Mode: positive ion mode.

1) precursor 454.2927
313.2728 [999] [C19H37O3+]
454.2941 [692] [C21H45NO7P+ (precursor)]
314.2798 [170]
436.2839 [147] [C21H43NO6P+ (loss of H2O)]
339.1397 [100]
420.1775 [89]
282.2751 [82]
437.2887 [81]
420.2500 [74] [C20H39NO6P+ (loss of CH6O)]
239.1286 [71] [C13H19O4+]
Assignment: Fragments are those of a lysophosphatidylethanolamine. Mass fits LPE 16:0, C21H44NO7P, as [M+H]+. Retention 346 s.

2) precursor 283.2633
265.2523 [999] [C18H33O+ (loss of H2O)]
247.2416 [858] [C18H31+ (loss of 2 H2O)]
85.1013 [324] [C6H13+]
139.1117 [312] [C9H15O+]
97.1016 [310] [C7H13+]
149.1319 [306] [C11H17+]
135.1172 [273] [C10H15+]
167.1432 [246] [C11H19O+]
153.1270 [232] [C10H17O+]
181.1587 [229] [C12H21O+]
Assignment: Ion formula C18H35O2+; adduct and structure open. Retention 385 s.

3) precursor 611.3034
611.3047 [999] [C29H48NaO12+ (precursor)]
551.2874 [228] [C29H43O10+ (loss of H5NaO2)]
491.2599 [144]
609.3215 [139]
431.2523 [63]
229.1955 [41] [C17H25+]
552.2846 [40]
87.0434 [31] [C4H7O2+]
161.1360 [27]
173.1357 [26]
Assignment: Ion formula C29H48NaO12+; adduct and structure open. Retention 358 s.

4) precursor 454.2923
313.2748 [999] [C19H37O3+]
454.2960 [637] [C21H45NO7P+ (precursor)]
282.2740 [134]
314.2780 [130]
393.2480 [120]
436.2774 [98]
437.2949 [79]
437.1692 [64]
385.1822 [60]
435.6529 [55]
Assignment: Fragments are those of a lysophosphatidylethanolamine. Mass fits LPE 16:0, C21H44NO7P, as [M+H]+. Retention 347 s.

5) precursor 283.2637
265.2526 [999] [C18H33O+ (loss of H2O)]
247.2404 [660] [C18H31+ (loss of 2 H2O)]
85.1012 [509] [C6H13+]
153.1271 [382] [C10H17O+]
111.0814 [328]
95.0854 [315] [C7H11+]
167.1422 [306] [C11H19O+]
191.1814 [277]
149.1315 [276] [C11H17+]
181.1596 [262]
Assignment: Ion formula C18H35O2+; adduct and structure open. Retention 384 s.

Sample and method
Source: Homo sapiens
Instrument: maXis
Preparation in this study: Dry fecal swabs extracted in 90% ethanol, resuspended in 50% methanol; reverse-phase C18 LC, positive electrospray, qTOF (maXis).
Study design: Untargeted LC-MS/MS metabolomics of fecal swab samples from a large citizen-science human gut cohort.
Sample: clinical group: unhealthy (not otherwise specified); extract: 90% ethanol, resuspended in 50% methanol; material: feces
Data set: AmericanGut3K dataset
